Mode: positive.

add_spectrum(id="F1", z="1+", precursor=566.2933, Mz=np.array([70.0655,86.0967,110.0714,124.0871,183.1492,227.1139,235.1187,263.1143,281.1245,566.2870]), intensity=np.array([47.44,12.34,29.25,100.00,27.73,52.10,8.98,11.31,10.97,12.32]), assignment=["C4H8N+","C5H12N+","C5H8N3+","C6H10N3+","C10H19N2O+","","","C12H15N4O3+","",""])
Interpretation: C25H40N7O8+; most likely C25H39N7O8 as [M+H]+. No structure assigned. Estimated probability 0.97. Elutes at 80 s.

add_spectrum(id="F2", z="1+", precursor=247.1107, Mz=np.array([70.0656,72.0812,84.0811,85.0110,85.0287,86.0965,102.0373,118.0862,120.0809,247.1120]), intensity=np.array([32.93,100.00,30.93,33.28,70.31,44.46,84.52,36.38,83.11,32.40]), assignment=["C4H8N+","C4H10N+","C5H10N+","C4H5S+","C4H5O2+","C5H12N+","C4H8NS+","C5H12NO2+","C8H10N+","precursor"])
Interpretation: C10H19N2O3S+; most likely C10H18N2O3S as [M+H]+. No structure assigned. Class: Carboxylic acids and derivatives. Estimated probability 0.95. Elutes at 73 s.

add_spectrum(id="F3", z="1+", precursor=366.2000, Mz=np.array([70.0656,72.0812,84.0447,84.0811,86.0967,110.0716,120.0810,129.1026,136.0762,219.1500]), intensity=np.array([28.76,33.54,23.52,21.90,48.73,20.10,100.00,14.92,27.86,15.39]), assignment=["C4H8N+","C4H10N+","C4H6NO+","C5H10N+","C5H12N+","C5H8N3+","C8H10N+","","C8H10NO+","C13H19N2O+"])
Interpretation: Ion formula C16H29N3NaO5+; adduct and structure open. This ion alone may not settle the call. Estimated probability 0.90. Elutes at 73 s.

add_spectrum(id="F4", z="1+", precursor=217.0820, Mz=np.array([60.0449,70.0655,72.0811,84.0446,102.0551,126.0551,144.0656,154.0502,171.0766,189.0873]), intensity=np.array([70.51,64.45,45.02,28.64,55.52,100.00,28.25,45.70,27.66,33.96]), assignment=["C2H6NO+","C4H8N+","C4H10N+","C4H6NO+","C4H8NO2+","C6H8NO2+","C6H10NO3+","C7H8NO3+","C7H11N2O3+","C7H13N2O4+"])
Interpretation: Ion formula C8H13N2O5+; adduct and structure open. Estimated probability 0.94. Elutes at 42 s.

add_spectrum(id="F5", z="1+", precursor=447.2075, Mz=np.array([70.0654,72.0811,84.0444,84.0809,86.0967,102.0553,129.1023,132.1022,199.1807,201.1250]), intensity=np.array([26.22,41.28,21.20,12.83,100.00,18.46,15.77,12.96,13.54,17.13]), assignment=["C4H8N+","C4H10N+","C4H6NO+","C5H10N+","C5H12N+","C4H8NO2+","","C6H14NO2+","C11H23N2O+",""])
Interpretation: C18H31N4O9+; most likely C18H30N4O9 as [M+H]+. No structure assigned. Class: Polypeptides. Estimated probability 0.93. Elutes at 59 s.

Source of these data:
Sample origin: Mus musculus
Instrument: Q Exactive
Extract: methanol-water (1:1)
Method: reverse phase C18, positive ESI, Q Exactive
Material: ileum
Dataset: ABX 3D Mouse Plates 1-16
